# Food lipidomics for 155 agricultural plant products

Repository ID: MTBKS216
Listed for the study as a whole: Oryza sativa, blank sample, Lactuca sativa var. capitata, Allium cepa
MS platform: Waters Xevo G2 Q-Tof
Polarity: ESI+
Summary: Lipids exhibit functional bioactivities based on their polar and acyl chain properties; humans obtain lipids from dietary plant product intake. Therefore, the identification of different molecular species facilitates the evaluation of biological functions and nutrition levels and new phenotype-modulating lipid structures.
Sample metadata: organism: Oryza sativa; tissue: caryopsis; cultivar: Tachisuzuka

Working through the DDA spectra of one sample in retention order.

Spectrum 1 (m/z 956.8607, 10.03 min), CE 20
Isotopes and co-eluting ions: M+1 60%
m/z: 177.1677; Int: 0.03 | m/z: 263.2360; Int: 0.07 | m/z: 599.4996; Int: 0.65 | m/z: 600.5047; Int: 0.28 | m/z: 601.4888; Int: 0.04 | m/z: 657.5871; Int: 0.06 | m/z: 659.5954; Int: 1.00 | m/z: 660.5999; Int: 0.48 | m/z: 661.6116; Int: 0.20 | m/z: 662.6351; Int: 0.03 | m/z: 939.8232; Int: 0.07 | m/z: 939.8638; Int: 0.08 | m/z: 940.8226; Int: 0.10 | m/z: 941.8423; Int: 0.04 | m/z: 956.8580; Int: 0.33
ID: triacylglycerol; TG 58:4; C61H110O6; [M+NH4]+.
Peak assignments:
m/z 263.2360 C18H31O+
m/z 659.5954 C43H79O4+
m/z 661.6116 C43H81O4+
m/z 956.8580 C61H114NO6+ precursor

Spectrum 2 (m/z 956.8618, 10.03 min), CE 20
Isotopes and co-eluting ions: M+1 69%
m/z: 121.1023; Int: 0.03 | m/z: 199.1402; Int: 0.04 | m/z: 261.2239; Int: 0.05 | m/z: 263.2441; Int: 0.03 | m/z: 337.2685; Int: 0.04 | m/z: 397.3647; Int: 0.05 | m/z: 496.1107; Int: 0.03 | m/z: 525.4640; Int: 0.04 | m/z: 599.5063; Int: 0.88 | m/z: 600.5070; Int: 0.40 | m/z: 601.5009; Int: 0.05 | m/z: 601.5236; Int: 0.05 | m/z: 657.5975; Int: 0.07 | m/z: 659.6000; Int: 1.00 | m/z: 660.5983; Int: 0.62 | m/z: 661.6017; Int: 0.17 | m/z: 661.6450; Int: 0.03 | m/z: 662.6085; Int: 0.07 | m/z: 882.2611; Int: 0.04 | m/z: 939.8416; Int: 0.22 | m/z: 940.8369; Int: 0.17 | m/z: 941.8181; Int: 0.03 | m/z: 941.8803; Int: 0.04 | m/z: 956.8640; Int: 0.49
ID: triacylglycerol; TG 58:4; C61H110O6; [M+NH4]+.
Peak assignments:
m/z 599.5063 C39H67O4+
m/z 659.6000 C43H79O4+
m/z 662.6085 C42H80NO4+
m/z 939.8416 C61H111O6+ (NH3 lost)
m/z 940.8369 C60H110NO6+ (CH4 lost)
m/z 956.8640 C61H114NO6+ precursor

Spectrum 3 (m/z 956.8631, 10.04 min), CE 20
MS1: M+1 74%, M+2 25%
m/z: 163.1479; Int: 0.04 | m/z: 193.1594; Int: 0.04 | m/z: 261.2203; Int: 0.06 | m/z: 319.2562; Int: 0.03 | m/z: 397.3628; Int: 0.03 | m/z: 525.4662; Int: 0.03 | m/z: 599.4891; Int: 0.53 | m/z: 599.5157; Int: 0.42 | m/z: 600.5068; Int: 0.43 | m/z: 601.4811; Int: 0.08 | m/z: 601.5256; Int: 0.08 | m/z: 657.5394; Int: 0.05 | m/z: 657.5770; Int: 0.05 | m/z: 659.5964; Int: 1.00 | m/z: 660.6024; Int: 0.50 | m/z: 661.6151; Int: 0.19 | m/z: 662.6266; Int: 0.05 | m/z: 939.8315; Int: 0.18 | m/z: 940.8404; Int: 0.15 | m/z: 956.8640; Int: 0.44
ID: The ion is C61H114NO6+.
Peak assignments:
m/z 193.1594 C13H21O+
m/z 261.2203 C18H29O+
m/z 599.4891 C38H65NO4+•
m/z 601.4811 C38H65O5+
m/z 659.5964 C43H79O4+
m/z 661.6151 C43H81O4+
m/z 940.8404 C61H112O6+•
m/z 956.8640 C61H114NO6+ precursor

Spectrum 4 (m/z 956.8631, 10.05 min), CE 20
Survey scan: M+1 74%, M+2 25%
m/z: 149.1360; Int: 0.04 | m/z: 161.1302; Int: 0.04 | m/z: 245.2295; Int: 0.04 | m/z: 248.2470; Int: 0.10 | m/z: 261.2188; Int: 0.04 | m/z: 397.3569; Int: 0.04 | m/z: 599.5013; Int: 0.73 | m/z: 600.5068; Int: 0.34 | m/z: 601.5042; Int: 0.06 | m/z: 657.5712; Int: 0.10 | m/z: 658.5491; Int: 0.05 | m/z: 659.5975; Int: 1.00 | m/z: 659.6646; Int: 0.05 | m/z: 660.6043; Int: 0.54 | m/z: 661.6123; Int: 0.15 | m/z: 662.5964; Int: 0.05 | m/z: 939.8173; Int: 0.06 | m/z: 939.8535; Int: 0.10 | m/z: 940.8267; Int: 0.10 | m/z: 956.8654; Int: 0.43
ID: Lipid: TG 58:4 (C61H110O6, [M+NH4]+).
Peak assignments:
m/z 599.5013 C39H67O4+
m/z 657.5712 C42H75NO4+•
m/z 659.5975 C43H79O4+
m/z 660.6043 C43H80O4+•
m/z 661.6123 C43H81O4+
m/z 956.8654 C61H114NO6+ precursor

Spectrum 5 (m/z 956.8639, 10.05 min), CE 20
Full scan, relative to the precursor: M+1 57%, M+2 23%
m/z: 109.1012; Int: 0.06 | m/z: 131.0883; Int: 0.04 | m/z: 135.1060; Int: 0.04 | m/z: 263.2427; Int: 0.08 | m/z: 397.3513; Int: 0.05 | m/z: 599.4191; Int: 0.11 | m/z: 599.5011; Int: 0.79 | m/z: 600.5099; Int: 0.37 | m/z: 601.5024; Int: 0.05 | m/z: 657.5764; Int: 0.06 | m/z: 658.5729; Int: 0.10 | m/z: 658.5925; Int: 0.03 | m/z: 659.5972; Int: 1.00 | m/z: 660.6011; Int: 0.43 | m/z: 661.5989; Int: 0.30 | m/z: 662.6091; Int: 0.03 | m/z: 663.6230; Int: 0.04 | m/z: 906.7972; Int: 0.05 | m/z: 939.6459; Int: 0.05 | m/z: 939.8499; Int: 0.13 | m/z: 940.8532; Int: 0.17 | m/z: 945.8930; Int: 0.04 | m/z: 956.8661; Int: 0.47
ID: The ion is C61H114NO6+.
Peak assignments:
m/z 109.1012 C8H13+
m/z 599.5011 C39H67O4+
m/z 600.5099 C39H68O4+•
m/z 658.5729 C42H76NO4+
m/z 659.5972 C43H79O4+
m/z 956.8661 C61H114NO6+ precursor

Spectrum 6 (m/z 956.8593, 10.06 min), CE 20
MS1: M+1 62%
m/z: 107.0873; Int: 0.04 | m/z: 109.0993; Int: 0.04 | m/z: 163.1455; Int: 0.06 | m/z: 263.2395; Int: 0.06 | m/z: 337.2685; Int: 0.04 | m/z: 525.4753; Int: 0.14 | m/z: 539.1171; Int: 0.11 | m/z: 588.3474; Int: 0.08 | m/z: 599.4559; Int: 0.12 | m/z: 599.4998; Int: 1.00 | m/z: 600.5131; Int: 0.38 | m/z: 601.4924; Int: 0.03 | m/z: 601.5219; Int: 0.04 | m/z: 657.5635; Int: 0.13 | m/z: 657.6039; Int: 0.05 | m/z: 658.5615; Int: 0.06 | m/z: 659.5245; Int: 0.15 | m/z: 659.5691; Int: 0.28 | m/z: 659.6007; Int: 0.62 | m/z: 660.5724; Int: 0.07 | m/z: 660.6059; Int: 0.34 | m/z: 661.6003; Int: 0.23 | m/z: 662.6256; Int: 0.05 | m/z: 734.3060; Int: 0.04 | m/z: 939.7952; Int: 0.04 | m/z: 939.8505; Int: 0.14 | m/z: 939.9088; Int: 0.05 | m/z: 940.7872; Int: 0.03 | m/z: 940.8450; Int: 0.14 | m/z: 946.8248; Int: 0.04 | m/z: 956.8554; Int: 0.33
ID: The ion is C61H114NO6+.
Peak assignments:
m/z 599.4998 C39H67O4+
m/z 600.5131 C39H68O4+•
m/z 657.6039 C40H81O6+
m/z 659.5245 C41H71O6+
m/z 659.6007 C43H79O4+
m/z 660.6059 C43H80O4+•
m/z 661.6003 C42H79NO4+•
m/z 940.8450 C61H112O6+•
m/z 956.8554 C61H114NO6+ precursor

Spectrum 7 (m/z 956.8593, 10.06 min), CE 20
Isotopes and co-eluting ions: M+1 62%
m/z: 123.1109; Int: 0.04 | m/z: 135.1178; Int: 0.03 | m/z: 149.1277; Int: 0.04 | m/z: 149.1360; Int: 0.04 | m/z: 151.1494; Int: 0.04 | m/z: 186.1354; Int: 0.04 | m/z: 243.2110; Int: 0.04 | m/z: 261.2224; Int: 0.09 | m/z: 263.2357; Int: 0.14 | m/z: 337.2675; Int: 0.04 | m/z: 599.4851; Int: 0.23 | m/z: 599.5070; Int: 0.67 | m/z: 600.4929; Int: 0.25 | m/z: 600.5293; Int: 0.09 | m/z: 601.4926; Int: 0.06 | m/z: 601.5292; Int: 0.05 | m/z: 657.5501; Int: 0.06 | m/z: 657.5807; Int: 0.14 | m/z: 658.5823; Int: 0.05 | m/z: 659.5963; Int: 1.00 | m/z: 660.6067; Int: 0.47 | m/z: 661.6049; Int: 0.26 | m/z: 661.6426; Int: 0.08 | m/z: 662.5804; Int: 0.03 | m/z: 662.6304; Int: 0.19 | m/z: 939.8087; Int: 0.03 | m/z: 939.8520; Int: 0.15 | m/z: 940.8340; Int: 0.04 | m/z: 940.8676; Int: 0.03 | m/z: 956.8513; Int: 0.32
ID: triacylglycerol; TG 58:4; C61H110O6; [M+NH4]+.
Peak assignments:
m/z 243.2110 C18H27+
m/z 261.2224 C18H29O+
m/z 263.2357 C18H31O+
m/z 599.5070 C39H67O4+
m/z 657.5807 C43H77O4+
m/z 659.5963 C43H79O4+
m/z 660.6067 C43H80O4+•

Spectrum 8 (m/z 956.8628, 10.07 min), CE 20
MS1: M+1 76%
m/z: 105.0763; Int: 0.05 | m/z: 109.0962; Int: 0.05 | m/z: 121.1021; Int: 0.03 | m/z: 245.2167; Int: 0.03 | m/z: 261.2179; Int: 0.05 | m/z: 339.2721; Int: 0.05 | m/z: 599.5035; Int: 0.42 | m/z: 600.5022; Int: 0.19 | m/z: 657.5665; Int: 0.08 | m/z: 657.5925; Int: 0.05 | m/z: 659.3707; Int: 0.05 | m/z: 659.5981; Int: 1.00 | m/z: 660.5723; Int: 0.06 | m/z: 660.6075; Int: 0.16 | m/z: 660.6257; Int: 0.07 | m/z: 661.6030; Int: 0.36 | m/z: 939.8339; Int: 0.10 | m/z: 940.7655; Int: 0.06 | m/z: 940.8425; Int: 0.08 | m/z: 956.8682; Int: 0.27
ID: The ion is C61H114NO6+.
Peak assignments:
m/z 599.5035 C39H67O4+
m/z 600.5022 C38H66NO4+
m/z 659.5981 C43H79O4+
m/z 660.6075 C43H80O4+•
m/z 660.6257 C43H82NO3+
m/z 661.6030 C42H79NO4+•
m/z 939.8339 C61H111O6+ (NH3 lost)
m/z 956.8682 C61H114NO6+ precursor

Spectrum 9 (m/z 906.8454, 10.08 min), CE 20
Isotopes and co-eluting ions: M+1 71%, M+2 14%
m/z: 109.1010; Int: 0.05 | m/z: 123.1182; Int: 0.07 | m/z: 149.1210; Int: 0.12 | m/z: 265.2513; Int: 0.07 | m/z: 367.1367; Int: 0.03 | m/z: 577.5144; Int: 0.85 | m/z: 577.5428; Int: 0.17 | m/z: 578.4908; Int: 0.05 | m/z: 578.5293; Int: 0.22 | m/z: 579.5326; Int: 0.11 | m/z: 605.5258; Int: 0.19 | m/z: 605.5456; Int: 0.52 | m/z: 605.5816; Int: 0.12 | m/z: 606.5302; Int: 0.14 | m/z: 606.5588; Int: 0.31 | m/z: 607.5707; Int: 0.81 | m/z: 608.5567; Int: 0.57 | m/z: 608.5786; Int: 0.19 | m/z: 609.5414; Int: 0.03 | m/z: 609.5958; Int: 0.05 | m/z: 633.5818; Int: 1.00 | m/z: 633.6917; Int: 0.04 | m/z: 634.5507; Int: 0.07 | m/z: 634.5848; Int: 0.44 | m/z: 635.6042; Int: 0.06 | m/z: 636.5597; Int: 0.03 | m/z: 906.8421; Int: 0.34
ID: Level 3: TG 54:1 | C57H108O6 | [M+NH4]+.
Peak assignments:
m/z 109.1010 C8H13+
m/z 265.2513 C18H33O+
m/z 633.5818 C41H77O4+
m/z 906.8421 C57H112NO6+ precursor

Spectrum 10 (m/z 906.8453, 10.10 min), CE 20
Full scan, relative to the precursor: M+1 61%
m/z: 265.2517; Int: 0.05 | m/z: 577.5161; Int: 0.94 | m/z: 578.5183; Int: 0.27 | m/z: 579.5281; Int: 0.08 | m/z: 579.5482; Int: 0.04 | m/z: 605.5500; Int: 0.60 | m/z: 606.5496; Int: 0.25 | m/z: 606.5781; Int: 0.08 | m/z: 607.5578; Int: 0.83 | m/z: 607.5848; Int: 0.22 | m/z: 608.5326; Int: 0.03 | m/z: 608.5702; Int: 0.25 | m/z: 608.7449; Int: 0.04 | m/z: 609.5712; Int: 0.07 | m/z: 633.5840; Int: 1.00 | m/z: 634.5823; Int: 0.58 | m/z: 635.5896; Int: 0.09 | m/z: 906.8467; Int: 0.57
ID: C57H112NO6+; most likely C57H108O6 as [M+NH4]+. No structure assigned.
Peak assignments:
m/z 265.2517 C18H33O+
m/z 577.5161 C37H69O4+
m/z 605.5500 C39H73O4+
m/z 633.5840 C41H77O4+
m/z 906.8467 C57H112NO6+ precursor

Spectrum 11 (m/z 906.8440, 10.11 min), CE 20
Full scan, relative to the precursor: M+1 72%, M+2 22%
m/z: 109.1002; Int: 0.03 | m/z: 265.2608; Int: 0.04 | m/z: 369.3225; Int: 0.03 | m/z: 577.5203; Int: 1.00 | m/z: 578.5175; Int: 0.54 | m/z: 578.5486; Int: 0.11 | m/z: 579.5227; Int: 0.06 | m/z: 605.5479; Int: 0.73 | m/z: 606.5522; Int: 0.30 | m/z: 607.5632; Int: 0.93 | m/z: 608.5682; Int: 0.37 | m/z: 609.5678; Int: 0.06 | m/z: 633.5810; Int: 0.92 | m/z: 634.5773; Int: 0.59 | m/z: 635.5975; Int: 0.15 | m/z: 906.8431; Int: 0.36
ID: The ion is C57H112NO6+.
Peak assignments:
m/z 577.5203 C37H69O4+
m/z 578.5175 C36H68NO4+
m/z 578.5486 C37H72NO3+
m/z 605.5479 C39H73O4+
m/z 607.5632 C39H75O4+
m/z 633.5810 C41H77O4+
m/z 634.5773 C40H76NO4+
m/z 635.5975 C41H79O4+
m/z 906.8431 C57H112NO6+ precursor

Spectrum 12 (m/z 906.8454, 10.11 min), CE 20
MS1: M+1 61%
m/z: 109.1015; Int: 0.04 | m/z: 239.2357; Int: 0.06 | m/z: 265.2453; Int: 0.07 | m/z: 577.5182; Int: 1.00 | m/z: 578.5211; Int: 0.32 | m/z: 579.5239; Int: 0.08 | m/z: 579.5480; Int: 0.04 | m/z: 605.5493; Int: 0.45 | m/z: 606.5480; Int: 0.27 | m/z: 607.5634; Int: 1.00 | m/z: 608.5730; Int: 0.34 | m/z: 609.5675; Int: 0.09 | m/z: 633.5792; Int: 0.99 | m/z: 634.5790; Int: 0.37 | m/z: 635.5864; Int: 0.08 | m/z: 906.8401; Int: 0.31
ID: The ion is C57H112NO6+. Likely class: Glycerolipids.
Peak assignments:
m/z 239.2357 C16H31O+
m/z 577.5182 C37H69O4+
m/z 605.5493 C39H73O4+
m/z 606.5480 C38H72NO4+
m/z 607.5634 C39H75O4+
m/z 633.5792 C41H77O4+
m/z 634.5790 C40H76NO4+
m/z 906.8401 C57H112NO6+ precursor
